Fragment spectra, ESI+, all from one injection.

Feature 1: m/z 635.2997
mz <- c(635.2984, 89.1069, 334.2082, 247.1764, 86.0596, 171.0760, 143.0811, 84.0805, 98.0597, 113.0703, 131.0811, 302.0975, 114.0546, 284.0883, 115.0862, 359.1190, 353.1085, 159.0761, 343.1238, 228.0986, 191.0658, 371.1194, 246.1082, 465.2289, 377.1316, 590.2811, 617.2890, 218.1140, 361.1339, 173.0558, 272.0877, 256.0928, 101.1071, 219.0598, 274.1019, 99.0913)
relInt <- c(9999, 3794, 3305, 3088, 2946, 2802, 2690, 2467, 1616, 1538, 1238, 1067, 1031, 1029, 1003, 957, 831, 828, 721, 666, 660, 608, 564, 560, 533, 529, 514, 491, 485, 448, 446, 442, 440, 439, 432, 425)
annotation <- c("C24H43N8O12+ precursor", "C4H13N2+", "C13H28N5O5+", "C10H23N4O3+", "C4H8NO+", "C7H11N2O3+", "C6H11N2O2+", "C5H10N+", "C5H8NO+", "C5H9N2O+", "C5H11N2O2+", "C11H16N3O7+", "C5H8NO2+", NA, "C5H11N2O+", NA, NA, "C6H11N2O3+", NA, NA, "C6H11N2O5+", "C14H19N4O8+", "C9H16N3O5+", "C17H33N6O9+", "C15H23NO10+•", NA, "C24H41N8O11+", NA, "C12H25O12+", "C6H9N2O4+", "C10H14N3O6+", "C10H14N3O5+", "C5H13N2+", "C5H9N5O5+•", "C8H14N6O5+•", "C5H11N2+")
Identity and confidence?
Ion C24H43N8O12+, likely [M+H]+ of C24H42N8O12; structure open. Estimated probability 0.92. tR 0.9 min.
Candidates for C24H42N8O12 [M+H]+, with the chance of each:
NCCCCNC(=O)C(CCCN(O)C=O)NC(=O)C(CO)NC(=O)C(NC(=O)C(CCCNC=O)NC=O)C(O)C(=O)O (in silico): 0.16
something else: 0.84

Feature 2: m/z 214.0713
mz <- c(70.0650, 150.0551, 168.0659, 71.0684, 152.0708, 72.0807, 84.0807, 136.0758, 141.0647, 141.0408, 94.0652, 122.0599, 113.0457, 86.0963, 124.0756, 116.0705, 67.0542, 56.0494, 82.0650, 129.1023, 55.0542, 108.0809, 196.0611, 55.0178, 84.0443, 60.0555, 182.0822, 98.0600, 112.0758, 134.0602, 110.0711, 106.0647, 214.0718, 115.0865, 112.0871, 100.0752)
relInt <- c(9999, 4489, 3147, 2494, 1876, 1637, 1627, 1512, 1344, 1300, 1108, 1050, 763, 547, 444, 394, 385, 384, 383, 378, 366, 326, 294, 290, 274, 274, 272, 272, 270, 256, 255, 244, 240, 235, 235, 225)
annotation <- c("C4H8N+", "C8H8NO2+", "C8H10NO3+", NA, "C8H10NO2+", NA, "C5H10N+", "C8H10NO+", NA, NA, "C6H8N+", "C7H8NO+", NA, NA, "C7H10NO+", NA, NA, NA, NA, NA, NA, NA, NA, NA, NA, NA, NA, NA, NA, NA, NA, NA, "C9H12NO5+ precursor", NA, NA, NA)
What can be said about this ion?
Ion C9H12NO5+, likely [M+H]+ of C9H11NO5; structure open. Estimated probability 0.90. tR 1.1 min.
Candidates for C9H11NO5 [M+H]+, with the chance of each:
2-[3-hydroxy-4,5-bis(hydroxymethyl)-2-pyridinyl]acetic acid, O=C(O)Cc1ncc(CO)c(CO)c1O: 0.08
Cc1ncc(CO)c(C(O)C(=O)O)c1O: 0.06
droxidopa, NC(C(=O)O)C(O)c1ccc(O)c(O)c1: 0.05
something else: 0.81

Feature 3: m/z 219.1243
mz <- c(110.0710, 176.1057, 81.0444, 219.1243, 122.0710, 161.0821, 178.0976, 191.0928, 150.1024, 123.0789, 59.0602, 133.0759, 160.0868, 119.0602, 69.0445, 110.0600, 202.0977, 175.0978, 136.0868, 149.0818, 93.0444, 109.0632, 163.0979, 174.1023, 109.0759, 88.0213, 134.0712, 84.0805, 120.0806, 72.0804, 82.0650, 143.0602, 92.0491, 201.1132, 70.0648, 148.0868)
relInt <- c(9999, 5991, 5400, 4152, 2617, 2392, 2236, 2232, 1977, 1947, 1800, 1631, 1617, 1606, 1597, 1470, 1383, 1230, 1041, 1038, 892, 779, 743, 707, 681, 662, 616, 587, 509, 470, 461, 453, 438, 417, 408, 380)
annotation <- c("C5H8N3+", "C9H12N4+•", "C4H5N2+", "C11H15N4O+ precursor", "C6H8N3+", "C8H9N4+", "C9H12N3O+", "C9H11N4O+", "C8H12N3+", "C6H9N3+•", "C2H7N2+", NA, "C9H10N3+", "C7H7N2+", "C3H5N2+", "C6H8NO+", "C11H12N3O+", "C9H11N4+", "C7H10N3+", "C7H9N4+", "C5H5N2+", NA, "C8H11N4+", "C10H12N3+", "C6H9N2+", NA, "C7H8N3+", "C5H10N+", "C8H10N+", "C4H10N+", "C5H8N+", "C9H7N2+", "C6H6N+", "C11H13N4+", "C4H8N+", NA)
What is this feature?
Best ion formula, uncertain: C11H15N4O+. Estimated probability 0.75. tR 1.4 min.

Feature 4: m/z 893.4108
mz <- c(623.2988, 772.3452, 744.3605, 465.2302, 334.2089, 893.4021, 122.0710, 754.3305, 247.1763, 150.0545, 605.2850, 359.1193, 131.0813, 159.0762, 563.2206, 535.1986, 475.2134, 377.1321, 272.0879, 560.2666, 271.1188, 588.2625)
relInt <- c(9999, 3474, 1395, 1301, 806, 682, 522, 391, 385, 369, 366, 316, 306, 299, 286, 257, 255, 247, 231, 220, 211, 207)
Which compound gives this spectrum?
No confident match or formula. tR 0.9 min.

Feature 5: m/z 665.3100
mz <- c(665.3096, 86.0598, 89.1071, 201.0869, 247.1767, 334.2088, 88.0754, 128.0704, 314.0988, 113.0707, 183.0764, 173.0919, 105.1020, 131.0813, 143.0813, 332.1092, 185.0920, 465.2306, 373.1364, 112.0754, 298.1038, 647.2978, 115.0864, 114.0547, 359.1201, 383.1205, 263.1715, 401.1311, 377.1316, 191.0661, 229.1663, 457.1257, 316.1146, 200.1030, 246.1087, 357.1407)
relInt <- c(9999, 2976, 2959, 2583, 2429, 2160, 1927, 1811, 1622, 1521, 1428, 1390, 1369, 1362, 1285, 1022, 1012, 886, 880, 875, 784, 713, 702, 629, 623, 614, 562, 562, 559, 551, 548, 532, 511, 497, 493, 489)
annotation <- c("C25H45N8O13+ precursor", "C4H8NO+", "C4H13N2+", "C8H13N2O4+", "C10H23N4O3+", "C13H28N5O5+", "C4H10NO+", "C6H10NO2+", NA, "C5H9N2O+", "C8H11N2O3+", "C7H13N2O3+", "C4H13N2O+", "C5H11N2O2+", "C6H11N2O2+", NA, "C8H13N2O3+", "C17H33N6O9+", "C16H23NO9+•", "C6H10NO+", NA, "C25H43N8O12+", "C5H11N2O+", "C5H8NO2+", NA, NA, NA, NA, "C15H23NO10+•", "C6H11N2O5+", "C10H21N4O2+", "C11H21N8O12+", NA, "C8H14N3O3+", NA, NA)
What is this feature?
Ion C25H45N8O13+, likely [M+H]+ of C25H44N8O13; structure open. Estimated probability 0.95. tR 1.1 min.

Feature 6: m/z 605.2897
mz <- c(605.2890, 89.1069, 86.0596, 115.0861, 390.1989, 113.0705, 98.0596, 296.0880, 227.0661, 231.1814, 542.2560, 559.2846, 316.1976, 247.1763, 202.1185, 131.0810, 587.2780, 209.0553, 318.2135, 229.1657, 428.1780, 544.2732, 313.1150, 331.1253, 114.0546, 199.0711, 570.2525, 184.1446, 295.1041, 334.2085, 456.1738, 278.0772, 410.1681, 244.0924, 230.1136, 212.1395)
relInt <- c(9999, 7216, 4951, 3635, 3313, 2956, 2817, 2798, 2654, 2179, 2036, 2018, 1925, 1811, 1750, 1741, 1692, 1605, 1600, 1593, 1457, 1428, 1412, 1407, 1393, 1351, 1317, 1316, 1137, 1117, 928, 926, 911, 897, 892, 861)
annotation <- c("C23H41N8O11+ precursor", "C4H13N2+", "C4H8NO+", "C5H11N2O+", "C15H28N5O7+", "C5H9N2O+", "C5H8NO+", NA, "C9H11N2O5+", "C10H23N4O2+", "C22H36N7O9+", "C22H39N8O9+", "C13H26N5O4+", "C10H23N4O3+", "C8H16N3O3+", "C5H11N2O2+", "C23H39N8O10+", "C9H9N2O4+", "C13H28N5O4+", "C10H21N4O2+", "C17H26N5O8+", "C22H38N7O9+", NA, NA, "C5H8NO2+", "C8H11N2O4+", "C23H36N7O10+", "C9H18N3O+", NA, "C13H28N5O5+", NA, "C12H12N3O5+", NA, "C9H14N3O5+", "C9H16N3O4+", "C10H18N3O2+")
What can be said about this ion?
The ion is C23H41N8O11+. This ion alone may not settle the call. Estimated probability 0.95. tR 0.9 min.

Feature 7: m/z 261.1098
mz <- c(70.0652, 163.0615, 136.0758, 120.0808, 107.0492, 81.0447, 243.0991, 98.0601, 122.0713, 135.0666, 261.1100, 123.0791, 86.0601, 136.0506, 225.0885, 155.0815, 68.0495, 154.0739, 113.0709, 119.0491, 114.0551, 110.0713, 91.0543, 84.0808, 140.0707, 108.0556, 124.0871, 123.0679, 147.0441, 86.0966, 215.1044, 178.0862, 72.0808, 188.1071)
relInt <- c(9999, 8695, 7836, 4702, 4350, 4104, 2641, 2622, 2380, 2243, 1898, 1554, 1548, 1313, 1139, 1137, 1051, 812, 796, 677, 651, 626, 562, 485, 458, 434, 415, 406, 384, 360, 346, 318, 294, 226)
annotation <- c("C4H8N+", "C7H7N4O+", "C8H10NO+", "C8H10N+", "C7H7O+", "C4H5N2+", "C11H11N6O+", "C5H8NO+", "C6H8N3+", "C6H7N4+", "C11H13N6O2+ precursor", "C6H9N3+•", "C4H8NO+", "C6H6N3O+", "C11H9N6+", "C7H11N2O2+", "C4H6N+", NA, "C5H9N2O+", NA, "C5H8NO2+", "C5H8N3+", "C7H7+", "C5H10N+", "C7H10NO2+", "C5H6N3+", "C6H10N3+", NA, NA, NA, NA, NA, NA, NA)
Annotation?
The ion is best explained as C11H13N6O2+. tR 1.2 min.

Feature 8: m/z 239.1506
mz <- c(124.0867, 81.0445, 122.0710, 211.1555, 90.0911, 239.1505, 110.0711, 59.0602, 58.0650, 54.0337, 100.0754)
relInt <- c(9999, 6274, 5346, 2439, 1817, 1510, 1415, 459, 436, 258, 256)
annotation <- c("C6H10N3+", "C4H5N2+", "C6H8N3+", "C10H19N4O+", "C4H12NO+", "C11H19N4O2+ precursor", "C5H8N3+", "C2H7N2+", "C3H8N+", NA, NA)
Best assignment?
The ion is C11H19N4O2+. Estimated probability 0.97. tR 1.1 min.

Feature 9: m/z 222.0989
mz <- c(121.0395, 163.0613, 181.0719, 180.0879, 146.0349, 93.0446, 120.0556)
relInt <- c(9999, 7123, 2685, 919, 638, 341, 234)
annotation <- c("C6H5N2O+", "C7H7N4O+", "C7H9N4O2+", "C7H10N5O+", "C7H4N3O+", NA, NA)
Best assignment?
The ion is C9H12N5O2+. Estimated probability 1.00. tR 1.5 min.

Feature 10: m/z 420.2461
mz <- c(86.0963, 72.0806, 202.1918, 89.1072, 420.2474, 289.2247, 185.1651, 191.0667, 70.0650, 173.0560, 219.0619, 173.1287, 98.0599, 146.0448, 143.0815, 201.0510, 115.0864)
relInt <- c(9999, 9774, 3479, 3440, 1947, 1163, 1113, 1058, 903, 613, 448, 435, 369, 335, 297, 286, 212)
annotation <- c("C5H12N+", "C4H10N+", "C10H24N3O+", "C4H13N2+", "C17H34N5O7+ precursor", NA, "C10H21N2O+", "C6H11N2O5+", "C4H8N+", "C6H9N2O4+", "C7H11N2O6+", "C8H17N2O2+", NA, NA, NA, NA, NA)
Annotation?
Ion C17H34N5O7+, likely [M+H]+ of C17H33N5O7; structure open. Estimated probability 0.98. tR 1.4 min.

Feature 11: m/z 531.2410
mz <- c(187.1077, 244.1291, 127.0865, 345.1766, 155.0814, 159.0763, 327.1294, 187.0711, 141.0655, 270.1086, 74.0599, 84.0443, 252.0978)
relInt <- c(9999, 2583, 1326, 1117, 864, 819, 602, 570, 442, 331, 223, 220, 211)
annotation <- c("C8H15N2O3+", "C10H18N3O4+", "C6H11N2O+", "C14H25N4O6+", "C7H11N2O2+", "C6H11N2O3+", "C13H19N4O6+", "C7H11N2O4+", "C6H9N2O2+", NA, NA, NA, NA)
Which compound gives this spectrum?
Ion C21H35N6O10+, likely [M+H]+ of C21H34N6O10; structure open. Class: Polypeptides. Estimated probability 0.98. tR 1.4 min.

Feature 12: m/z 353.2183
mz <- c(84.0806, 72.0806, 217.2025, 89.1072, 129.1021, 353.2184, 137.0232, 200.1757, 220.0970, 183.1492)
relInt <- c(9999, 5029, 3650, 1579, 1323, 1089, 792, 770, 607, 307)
annotation <- c("C5H10N+", "C4H10N+", "C10H25N4O+", "C4H13N2+", "C6H13N2O+", "C17H29N4O4+ precursor", "C7H5O3+", "C10H22N3O+", "C12H14NO3+", NA)
What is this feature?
Ion C17H29N4O4+, likely [M+H]+ of C17H28N4O4; structure open. Estimated probability 0.99. tR 1.5 min.
Candidates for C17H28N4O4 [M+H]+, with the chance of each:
NCCCCNC(=O)C(N)CCCCNC(=O)c1cccc(O)c1O (in silico): 0.13
something else: 0.87

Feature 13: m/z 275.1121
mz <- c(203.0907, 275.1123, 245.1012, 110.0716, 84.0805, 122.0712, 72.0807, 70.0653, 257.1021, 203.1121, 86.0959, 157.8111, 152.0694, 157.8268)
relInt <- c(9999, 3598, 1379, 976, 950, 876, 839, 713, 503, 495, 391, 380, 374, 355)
annotation <- c("C8H12N4NaO+", "C11H16N4NaO3+ precursor", "C10H14N4NaO2+", "C5H8N3+", "C5H10N+", "C6H8N3+", "C4H10N+", "C4H8N+", NA, NA, NA, NA, NA, NA)
Best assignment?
The ion is C11H16N4NaO3+. This ion alone may not settle the call. Estimated probability 0.92. tR 1.5 min.

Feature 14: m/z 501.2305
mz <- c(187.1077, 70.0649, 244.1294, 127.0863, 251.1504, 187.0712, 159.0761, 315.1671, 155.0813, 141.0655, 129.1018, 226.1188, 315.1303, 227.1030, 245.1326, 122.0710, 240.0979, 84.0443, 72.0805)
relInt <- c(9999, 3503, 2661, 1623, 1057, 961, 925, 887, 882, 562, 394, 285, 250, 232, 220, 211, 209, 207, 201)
annotation <- c("C8H15N2O3+", "C4H8N+", "C10H18N3O4+", "C6H11N2O+", "C12H19N4O2+", "C7H11N2O4+", "C6H11N2O3+", NA, "C7H11N2O2+", "C6H9N2O2+", NA, NA, NA, NA, NA, NA, NA, NA, NA)
Identity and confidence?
Ion C20H33N6O9+, likely [M+H]+ of C20H32N6O9; structure open. Estimated probability 0.92. tR 1.4 min.

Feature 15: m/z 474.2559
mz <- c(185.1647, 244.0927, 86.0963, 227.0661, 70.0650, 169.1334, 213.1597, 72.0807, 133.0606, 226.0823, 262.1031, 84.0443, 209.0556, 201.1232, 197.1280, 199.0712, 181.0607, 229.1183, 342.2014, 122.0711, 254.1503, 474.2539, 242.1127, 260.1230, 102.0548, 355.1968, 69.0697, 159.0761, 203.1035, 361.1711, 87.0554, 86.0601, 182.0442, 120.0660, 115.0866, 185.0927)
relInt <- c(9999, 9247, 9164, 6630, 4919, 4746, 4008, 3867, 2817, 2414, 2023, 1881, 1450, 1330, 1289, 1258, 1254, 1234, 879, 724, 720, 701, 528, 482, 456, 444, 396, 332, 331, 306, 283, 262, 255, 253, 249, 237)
annotation <- c("C10H21N2O+", "C9H14N3O5+", "C5H12N+", "C9H11N2O5+", "C4H8N+", "C9H17N2O+", "C11H21N2O2+", "C4H10N+", "C4H9N2O3+", "C9H12N3O4+", "C9H16N3O6+", "C4H6NO+", "C9H9N2O4+", "C9H17N2O3+", "C10H17N2O2+", "C8H11N2O4+", "C8H9N2O3+", "C10H17N2O4+", "C16H28N3O5+", "C6H8N3+", "C12H20N3O3+", "C20H36N5O8+ precursor", "C10H16N3O4+", "C10H18N3O5+", "C4H8NO2+", "C16H27N4O5+", NA, NA, NA, NA, NA, NA, NA, NA, NA, NA)
Identity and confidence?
Ion C20H36N5O8+, likely [M+H]+ of C20H35N5O8; structure open. Estimated probability 0.92. tR 1.4 min.

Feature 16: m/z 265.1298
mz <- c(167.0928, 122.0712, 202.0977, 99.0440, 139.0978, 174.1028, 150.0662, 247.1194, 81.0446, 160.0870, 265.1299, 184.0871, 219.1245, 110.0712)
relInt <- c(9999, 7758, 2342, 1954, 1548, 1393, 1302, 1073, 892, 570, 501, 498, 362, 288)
annotation <- c("C7H11N4O+", "C6H8N3+", "C11H12N3O+", "C5H7O2+", "C6H11N4+", "C10H12N3+", "C7H8N3O+", "C12H15N4O2+", "C4H5N2+", "C9H10N3+", "C12H17N4O3+ precursor", "C11H10N3+", NA, NA)
What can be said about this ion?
Ion C12H17N4O3+, likely [M+H]+ of C12H16N4O3; structure open. Estimated probability 0.74. tR 1.4 min.

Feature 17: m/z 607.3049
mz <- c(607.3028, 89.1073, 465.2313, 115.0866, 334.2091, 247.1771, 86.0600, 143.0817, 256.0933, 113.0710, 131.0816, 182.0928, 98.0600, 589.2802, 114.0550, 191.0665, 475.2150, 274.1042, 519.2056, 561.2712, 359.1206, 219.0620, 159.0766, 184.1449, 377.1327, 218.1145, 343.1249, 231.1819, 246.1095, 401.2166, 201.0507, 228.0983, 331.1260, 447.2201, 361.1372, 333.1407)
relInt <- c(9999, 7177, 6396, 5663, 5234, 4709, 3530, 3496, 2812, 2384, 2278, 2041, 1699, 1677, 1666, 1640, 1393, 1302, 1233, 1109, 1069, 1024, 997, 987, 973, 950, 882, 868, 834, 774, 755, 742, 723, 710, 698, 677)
annotation <- c("C23H43N8O11+ precursor", "C4H13N2+", NA, "C5H11N2O+", "C13H28N5O5+", "C10H23N4O3+", "C4H8NO+", "C6H11N2O2+", NA, "C5H9N2O+", "C5H11N2O2+", "C8H12N3O2+", "C5H8NO+", NA, "C5H8NO2+", NA, "C18H31N6O9+", "C11H12N7O2+", "C19H31N6O11+", NA, NA, NA, "C6H11N2O3+", "C9H18N3O+", NA, "C9H12N7+", "C13H19N4O7+", "C10H23N4O2+", "C10H12N7O+", NA, "C7H9N2O5+", NA, "C13H15N8O3+", "C17H31N6O8+", NA, NA)
What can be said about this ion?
Ion C23H43N8O11+, likely [M+H]+ of C23H42N8O11; structure open. Class: Carboxylic acids and derivatives. Estimated probability 0.99. tR 0.9 min.
Candidates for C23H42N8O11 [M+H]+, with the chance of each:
NCCCCNC(=O)C(CCCN(O)C=O)NC(=O)C(CO)NC(=O)C(NC(=O)C(CCCN)NC=O)C(O)C(=O)O (in silico): 0.13
something else: 0.87

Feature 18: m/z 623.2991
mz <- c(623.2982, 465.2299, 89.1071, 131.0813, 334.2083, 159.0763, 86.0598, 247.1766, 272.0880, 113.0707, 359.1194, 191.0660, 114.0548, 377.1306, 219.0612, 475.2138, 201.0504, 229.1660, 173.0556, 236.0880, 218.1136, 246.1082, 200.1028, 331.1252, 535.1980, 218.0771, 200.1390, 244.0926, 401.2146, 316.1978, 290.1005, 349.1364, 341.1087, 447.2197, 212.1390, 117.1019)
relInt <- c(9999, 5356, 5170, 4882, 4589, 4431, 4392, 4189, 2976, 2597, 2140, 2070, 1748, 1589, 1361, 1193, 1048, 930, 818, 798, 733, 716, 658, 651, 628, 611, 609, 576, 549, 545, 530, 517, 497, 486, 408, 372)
annotation <- c("C23H43N8O12+ precursor", "C17H33N6O9+", "C4H13N2+", "C5H11N2O2+", "C13H28N5O5+", "C6H11N2O3+", "C4H8NO+", "C10H23N4O3+", NA, "C5H9N2O+", "C13H19N4O8+", "C6H11N2O5+", "C5H8NO2+", "C13H21N4O9+", "C7H11N2O6+", "C18H31N6O9+", "C7H9N2O5+", "C10H21N4O2+", "C6H9N2O4+", NA, "C8H16N3O4+", "C9H16N3O5+", "C8H14N3O3+", NA, "C19H31N6O12+", "C7H12N3O5+", "C9H18N3O2+", "C9H14N3O5+", "C16H29N6O6+", "C13H26N5O4+", NA, NA, "C13H17N4O7+", "C17H31N6O8+", "C10H18N3O2+", "C5H13N2O+")
Best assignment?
Ion C23H43N8O12+, likely [M+H]+ of C23H42N8O12; structure open. Estimated probability 0.99. tR 1.2 min.
Candidates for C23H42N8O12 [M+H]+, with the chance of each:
Malleobactin X, NCCCCNC(=O)C(CCCN(O)C=O)NC(=O)C(CO)NC(=O)C(NC(=O)C(N)CCCN(O)C=O)C(O)C(=O)O: 0.18
Malleobactin B, NCCCCNC(=O)C(CCCN(O)C=O)NC(=O)C(CO)NC(=O)C(NC(=O)C(CCCNO)NC=O)C(O)C(=O)O: 0.15
something else: 0.67

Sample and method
Sample origin: Burkholderia
Instrument: Orbitrap ID-X
Preparation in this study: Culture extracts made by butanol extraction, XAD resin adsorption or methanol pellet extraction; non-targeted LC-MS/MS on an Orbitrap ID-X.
Method: Orbitrap ID-X LC-MS/MS
Medium: M9
Extract: XAD resin
Title: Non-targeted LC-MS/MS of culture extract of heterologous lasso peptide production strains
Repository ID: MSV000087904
